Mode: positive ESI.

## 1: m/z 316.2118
81.0696 11 C6H9+
84.0801 8 C5H10N+
95.0854 2
102.0907 100 C5H12NO+
103.0942 5
105.0321 4
115.0390 17 C5H7O3+
123.1154 25 C9H15+ loss of C7H15NO5
124.1199 4
128.1057 11 C7H14NO+ loss of C9H16O4
149.0583 3
316.2126 17 C16H30NO5+ precursor
ID: C16H30NO5+; most likely C16H29NO5 as [M+H]+. No structure assigned. Retention time: 2.2 min.
Possible structures for C16H29NO5 [M+H]+ (probability): COC(=O)CCC(=O)OCCN1C(C)(C)CC(O)CC1(C)C 11%; CC1(C)CC(OC(=O)CCCC(=O)O)CC(C)(C)N1CCO (in silico) 3%; COC(=O)CCC(=O)OC1CC(C)(C)N(CCO)C(C)(C)C1 (in silico) 3%; other 83%

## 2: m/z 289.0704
136.0613 3
161.0585 6 C10H9O2+ loss of C5H4O4
172.0540 2
189.0545 5 C11H9O3+ loss of C4H4O3
198.0301 9
199.0382 15 C12H7O3+ loss of C3H6O3
200.0443 4
227.0342 27
228.0408 18 C13H8O4+•
229.0447 3
241.0475 3
271.0596 100 C15H11O5+ loss of H2O
272.0627 14
273.0687 3
ID: C15H13O6+; most likely C15H12O6 as [M+H]+. No structure assigned. Retention time: 3.2 min.

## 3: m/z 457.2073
125.0233 100 C6H5O3+
126.0295 7
137.0655 4
139.0361 9
141.0540 24 C7H9O3+
142.0571 3
153.0544 8 C8H9O3+
154.1196 4
155.0350 8
157.0492 21 C7H9O4+
165.0887 4
167.0667 4
167.1041 3
172.1288 5
180.1022 4
193.0891 6
195.0978 5
207.1027 4
208.0954 10
211.0968 39
212.0973 5
227.1277 8 C12H19O4+
229.1066 63 C11H17O5+
230.1113 8
233.0821 5
246.1350 6
251.0833 7
267.1242 6
269.1744 5 C15H25O4+ loss of C7H8O6
ID: Composition C22H33O10+; not identified further. Retention time: 2.7 min.

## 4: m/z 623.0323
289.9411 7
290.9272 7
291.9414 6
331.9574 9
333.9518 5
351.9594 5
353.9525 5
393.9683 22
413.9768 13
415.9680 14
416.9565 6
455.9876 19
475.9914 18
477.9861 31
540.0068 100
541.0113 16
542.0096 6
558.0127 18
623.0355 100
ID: No annotation. Retention time: 1.2 min.

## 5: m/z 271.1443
159.0672 4
199.0497 8 C11H7N2O2+ loss of C5H12
214.0733 100 C12H10N2O2+•
215.0784 22
216.0813 3
271.1443 27 C16H19N2O2+ precursor
ID: Neutral formula C16H18N2O2 ([M+H]+); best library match Quinolactacin A, SMILES CCC(C)C1NC(=O)c2c1n(C)c1ccccc1c2=O. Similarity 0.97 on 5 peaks. Retention time: 3.1 min.

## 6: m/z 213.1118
68.9974 7 C3HO2+ loss of C8H16O2
77.0376 6 C6H5+ loss of C5H12O4
79.0542 5 C6H7+ loss of C5H10O4
83.0123 14 C4H3O2+ loss of C7H14O2
83.0483 3
84.0198 4
85.0285 9 C4H5O2+ loss of C7H12O2
91.0528 16
93.0695 10 C7H9+ loss of C4H8O4
95.0119 6 C5H3O2+ loss of C6H14O2
95.0487 3
97.0282 44 C5H5O2+ loss of C6H12O2
97.0639 4 C6H9O+ loss of C5H8O3
98.0328 3
99.0078 9 C4H3O3+ loss of C7H14O
101.0226 9 C4H5O3+ loss of C7H12O
103.0529 4
105.0433 6
107.0488 3
107.0843 5 C8H11+ loss of C3H6O4
111.0435 3
111.0798 9 C7H11O+ loss of C4H6O3
115.0534 4
121.0647 7 C8H9O+ loss of C3H8O3
123.0063 3
125.0214 3
127.0378 42 C6H7O3+ loss of C5H10O
135.0784 5
139.0746 22 C8H11O2+ loss of C3H6O2
141.0172 55 C6H5O4+ loss of C5H12
142.0221 3
153.0538 5 C8H9O3+ loss of C3H8O
155.0338 4
156.0411 100 C7H8O4+•
157.0451 8
213.1119 72 C11H17O4+ precursor
ID: C11H17O4+; most likely C11H16O4 as [M+H]+. No structure assigned. Retention time: 3.2 min.
Possible structures for C11H16O4 [M+H]+ (probability): 3-hydroxy-6-(hydroxymethyl)-2-pentylpyran-4-one, CCCCCc1oc(CO)cc(=O)c1O 21%; other 79%

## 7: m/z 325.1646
69.0332 9 C4H5O+
83.0127 10 C4H3O2+
93.0693 13 C7H9+
95.0849 13 C7H11+
105.0686 18 C8H9+
107.0847 36 C8H11+
109.0281 10 C6H5O2+
109.0636 15 C7H9O+
109.1013 9 C8H13+
111.0435 9 C6H7O2+
119.0841 22 C9H11+
121.0645 11 C8H9O+
121.0998 23 C9H13+
123.0798 100 C8H11O+
125.0226 78 C6H5O3+
125.0597 9 C7H9O2+
131.0847 40 C10H11+ loss of C7H14O6
135.0804 12 C9H11O+ loss of C8H14O5
137.0595 12 C8H9O2+ loss of C9H16O4
141.0540 58 C7H9O3+ loss of C10H16O3
145.1000 17 C11H13+ loss of C6H12O6
149.0957 79 C10H13O+ loss of C7H12O5
150.0989 10
153.0545 27 C8H9O3+ loss of C9H16O3
163.0746 10 C10H11O2+ loss of C7H14O4
163.1114 11 C11H15O+ loss of C6H10O5
165.0639 64
166.0649 12
167.0698 19
173.0971 12
181.0851 16 C10H13O3+ loss of C7H12O3
191.1067 12 C12H15O2+ loss of C5H10O4
223.0958 31 C12H15O4+ loss of C5H10O2
257.9961 10
274.9989 12
276.9971 9
ID: C17H25O6+; most likely C17H24O6 as [M+H]+. No structure assigned. Retention time: 3.1 min.

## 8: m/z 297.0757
105.0329 3 C7H5O+ loss of C10H8O4
107.0493 3 C7H7O+ loss of C10H6O4
119.0475 3
119.0837 2
121.0286 10 C7H5O2+ loss of C10H8O3
121.0649 2
123.0783 2
131.0471 4
133.0278 3 C8H5O2+ loss of C9H8O3
135.0438 6 C8H7O2+ loss of C9H6O3
145.0266 3
146.0239 11
147.0436 14 C9H7O2+ loss of C8H6O3
151.0384 2 C8H7O3+ loss of C9H6O2
157.1002 3
167.0851 5 C13H11+ loss of C4H2O5
175.0386 6 C10H7O3+ loss of C7H6O2
177.0678 6
194.0723 2
195.0817 6
205.0656 6
207.0796 5 C15H11O+ loss of C2H2O4
223.0749 100 C15H11O2+ loss of C2H2O3
224.0788 13
233.0600 6
234.0624 3
250.0628 2
251.0705 18 C16H11O3+ loss of CH2O2
252.0747 3
279.0673 5
280.0677 3
297.0770 19 C17H13O5+ precursor
ID: Level 3: C17H12O5 | [M+H]+ | O=C1OC(=Cc2ccc(O)cc2)C(=O)C1c1ccc(O)cc1 or isomer. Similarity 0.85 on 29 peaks. Retention time: 3.6 min.

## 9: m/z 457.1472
120.0437 15 C7H6NO+
123.0426 5
144.1008 16 C7H14NO2+
145.1022 6
152.0737 5
157.1009 5 C12H13+
159.1150 7
171.1165 5 C13H15+
177.0403 14 C7H5N4O2+
195.0513 17 C7H7N4O3+
204.0590 5
205.0343 29
205.0837 7
209.1286 5
211.1482 8 C16H19+
218.0660 12
223.0457 73 C8H7N4O4+
224.0477 11
232.0818 13 C10H10N5O2+
234.0634 20
251.0492 7
260.0787 100
261.0809 15
278.0880 61 C11H12N5O4+ loss of C9H9NO3
279.0912 11
301.1858 5
335.2028 7
337.2190 6
343.2241 13
363.1945 7
381.2069 5
399.2150 6
409.2025 5
427.2133 14
428.2162 5
455.2581 6
ID: C20H21N6O7+; most likely C20H20N6O7 as [M+H]+. No structure assigned. Retention time: 3.6 min.
Possible structures for C20H20N6O7 [M+H]+ (probability): Terrelumamide A, COC(=O)c1ccccc1NC(=O)C(NC(=O)c1cnc2c(n1)c(O)nc(=O)n2C)C(C)O 45%; Isoterrelumamide A, COC(=O)c1ccccc1NC(=O)C(NC(=O)c1cnc2nc(O)n(C)c(=O)c2n1)C(C)O 15%; other 40%

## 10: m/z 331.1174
131.0847 2
145.0634 3
159.0785 5
173.0947 3
183.0793 5 C13H11O+ loss of C5H8O5
186.0666 3
187.0733 3
201.0906 26 C13H13O2+ loss of C5H6O4
202.0965 8
205.0840 5
215.1071 8
216.1143 5
217.0854 7 C13H13O3+ loss of C5H6O3
217.1207 5 C14H17O2+ loss of C4H2O4
230.0920 2
241.1210 2
243.1009 5 C15H15O3+ loss of C3H4O3
244.1089 10 C15H16O3+•
245.1164 8 C15H17O3+ loss of C3H2O3
257.1162 5 C16H17O3+ loss of C2H2O3
259.1327 100 C16H19O3+ loss of C2O3
260.1039 8
260.1364 18
261.1112 10 C15H17O4+ loss of C3H2O2
271.0957 15 C16H15O4+ loss of C2H4O2
272.0992 3
285.1120 6 C17H17O4+ loss of CH2O2
287.1276 4 C17H19O4+ loss of CO2
289.1074 5
303.1218 5 C17H19O5+ loss of CO
331.1176 44 C18H19O6+ precursor
ID: C18H19O6+; most likely C18H18O6 as [M+H]+. No structure assigned. Retention time: 3.2 min.

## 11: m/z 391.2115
159.0797 3
201.0904 7 C13H13O2+ loss of C9H18O4
202.0967 7
216.1134 3
230.0933 3
241.1221 3
245.1170 14 C15H17O3+ loss of C7H14O3
246.1212 2
259.1329 100 C16H19O3+ loss of C6H12O3
260.1366 16
287.1277 11 C17H19O4+ loss of C5H12O2
345.2051 10 C21H29O4+ loss of CH2O2
346.2081 2
ID: C22H31O6+; most likely C22H30O6 as [M+H]+. No structure assigned. Retention time: 3.5 min.

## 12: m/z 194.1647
79.0538 7 C6H7+ loss of C5H13N3
91.0541 5 C7H7+ loss of C4H13N3
94.0642 6 C6H8N+ loss of C5H12N2
105.0324 10
105.0681 5
108.0473 6
111.0909 82 C6H11N2+ loss of C5H9N
112.0964 7
125.1062 56 C7H13N2+ loss of C4H7N
126.1145 100
127.1179 12
132.0504 6
138.0666 9
151.0398 7
194.1631 24 C11H20N3+ precursor
ID: Composition C11H20N3+; not identified further. Retention time: 1.3 min.

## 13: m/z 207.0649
65.0412 5
77.0374 6 C6H5+ loss of C5H6O4
91.0522 21
95.0503 19
103.0519 8
105.0448 8
105.0698 11 C8H9+ loss of C3H2O4
107.0472 10
111.0404 5
115.0552 23
116.0616 7
120.0540 5
121.0291 50
122.0302 4
127.0570 5
131.0856 7
133.0641 6 C9H9O+ loss of C2H2O3
135.0461 4
138.9601 4
140.0407 5
144.0553 7
147.0442 8 C9H7O2+ loss of C2H4O2
148.0503 5
152.0076 5
163.0420 4
163.0742 22 C10H11O2+ loss of CO2
164.0459 17 C9H8O3+•
165.0539 5 C9H9O3+ loss of C2H2O
170.0621 5
175.0423 4
176.0464 4
191.0702 16
192.0407 100 C10H8O4+•
193.0423 5
194.0485 6
207.0658 23 C11H11O4+ precursor
ID: Composition C11H11O4+; not identified further. Retention time: 2.8 min.

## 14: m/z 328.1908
109.1009 2 C8H13+
175.0627 10 C10H9NO2+•
176.0692 6 C10H10NO2+ loss of C10H16O
188.0702 3 C11H10NO2+ loss of C9H16O
200.0702 5 C12H10NO2+ loss of C8H16O
201.0768 2
202.0849 2 C12H12NO2+ loss of C8H14O
212.0709 4
213.0782 6 C13H11NO2+•
214.0856 13 C13H12NO2+ loss of C7H14O
215.0926 4 C13H13NO2+•
216.0996 2
226.0861 12 C14H12NO2+ loss of C6H14O
227.0923 7 C14H13NO2+•
228.1009 3 C14H14NO2+ loss of C6H12O
230.0809 6 C13H12NO3+ loss of C7H14
240.1020 20 C15H14NO2+ loss of C5H12O
241.1052 4
244.0959 3 C14H14NO3+ loss of C6H12
254.1172 6 C16H16NO2+ loss of C4H10O
255.1243 4 C16H17NO2+•
256.0970 2 C15H14NO3+ loss of C5H12
256.1318 2 C16H18NO2+ loss of C4H8O
268.1331 8 C17H18NO2+ loss of C3H8O
269.1382 2
270.1122 4 C16H16NO3+ loss of C4H10
272.1288 2
282.1491 5
284.1282 13 C17H18NO3+ loss of C3H8
284.1642 6 C18H22NO2+ loss of C2H4O
285.1320 3
298.1439 6 C18H20NO3+ loss of C2H6
299.1511 10 C18H21NO3+•
300.1556 2
313.1667 2
328.1913 100 C20H26NO3+ precursor
ID: Composition C20H26NO3+; not identified further. Retention time: 3.6 min.

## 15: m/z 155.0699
77.0374 6 C6H5+ loss of C2H6O3
79.0541 27 C6H7+ loss of C2H4O3
81.0696 38 C6H9+ loss of C2H2O3
83.0125 17 C4H3O2+ loss of C4H8O
91.0548 14 C7H7+ loss of CH2O2 + H2O
92.0576 5
95.0492 7 C6H7O+ loss of C2H4O2
99.0827 6
109.0637 18 C7H9O+ loss of CH2O2
111.0424 6
127.0778 7
155.0711 100 C8H11O3+ precursor
ID: C8H11O3+; most likely C8H10O3 as [M+H]+. No structure assigned. Retention time: 2.6 min.
Possible structures for C8H10O3 [M+H]+ (probability): 4-hydroxy-3,5,6-trimethyl-2H-pyran-2-one, Cc1oc(=O)c(C)c(O)c1C 30%; 3-hydroxy-2,5,6-trimethylpyran-4-one, Cc1oc(C)c(O)c(=O)c1C 6%; Marilactone, CCc1cc(O)c(C)c(=O)o1 4%; other 60%

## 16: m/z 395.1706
143.0841 10 C11H11+
145.1009 11 C11H13+
149.0586 6 C9H9O2+
155.0853 8 C12H11+
157.1001 19 C12H13+
161.0963 6 C11H13O+
173.0973 8
173.1343 8
183.1166 24 C14H15+
185.1321 17 C14H17+
191.1074 7
201.1271 16 C14H17O+ loss of C6H10O7
205.0484 9 C11H9O4+ loss of C9H18O4
211.1120 39
212.1166 11
213.1281 26
215.0753 11 C6H15O8+ loss of C14H12
215.1088 6
223.0395 10
224.0452 7
229.1227 42
230.1254 9
231.1029 12
239.1064 29
241.1211 18 C16H17O2+ loss of C4H10O6
243.1380 10 C16H19O2+ loss of C4H8O6
257.1173 100 C16H17O3+ loss of C4H10O5
258.1216 15
267.1047 10
268.0741 7
275.1297 9
285.1123 24 C17H17O4+ loss of C3H10O4
286.1154 6
303.1238 9
305.2018 9
340.1305 9
ID: C20H27O8+; most likely C20H26O8 as [M+H]+. No structure assigned. Retention time: 3.5 min.
Possible structures for C20H26O8 [M+H]+ (probability): C=C1CC2OC(=O)C(C)C2C(CC(=O)O)(C(=O)OC)C1CCC(C)=CC(=O)O 12%; pseudolaric acid B3, COC(=O)C1=CCC23CCC(C(C)(CCC(=O)O)OC2=O)C3(OC(C)=O)CC1 11%; other 77%

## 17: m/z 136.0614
92.0238 20 C4H2N3+ loss of CH4N2
94.0397 6 C4H4N3+ loss of CH2N2
109.0502 5 C4H5N4+ loss of HCN
119.0343 100 C5H3N4+ loss of NH3
120.0382 7
136.0612 55 C5H6N5+ precursor
ID: Adenine, C5H5N5, [M+H]+, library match (level 2). SMILES Nc1nc[nH]c2ncnc1-2. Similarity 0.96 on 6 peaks. Retention time: 0.2 min.

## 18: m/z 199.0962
77.0424 5
91.0545 7 C7H7+ loss of C3H8O4
93.0677 5
94.0424 6
95.0111 10
95.0840 5
99.0438 10 C5H7O2+ loss of C5H8O2
105.0459 5
111.0803 9 C7H11O+ loss of C3H4O3
113.0239 4
116.9746 6
121.0265 6
122.0710 15
123.0785 13
124.0532 11
125.0214 13
125.0587 20 C7H9O2+ loss of C3H6O2
127.0385 100 C6H7O3+ loss of C4H8O
128.0448 16
135.0789 6 C9H11O+ loss of CH2O2 + H2O
137.0981 6
139.0742 42 C8H11O2+ loss of C2H4O2
153.0895 15 C9H13O2+ loss of CH2O2
156.9638 4
169.0509 24
170.0566 64 C8H10O4+•
171.0600 9
184.0729 5
199.0971 27 C10H15O4+ precursor
ID: C10H15O4+; most likely C10H14O4 as [M+H]+. No structure assigned. Retention time: 2.8 min.
Possible structures for C10H14O4 [M+H]+ (probability): CCC(C)(O)c1cc(OC)cc(=O)o1 (in silico) 13%; other 87%

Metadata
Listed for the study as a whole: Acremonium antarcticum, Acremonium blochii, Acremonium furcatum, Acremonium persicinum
MS platform: impact HD
Preparation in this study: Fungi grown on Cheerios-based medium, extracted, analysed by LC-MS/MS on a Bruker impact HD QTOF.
Medium: Cheerios-based medium
Method: LC-MS/MS, Bruker impact HD
Dataset: Metabolomic fungi samples grown on a Cheerios-based medium
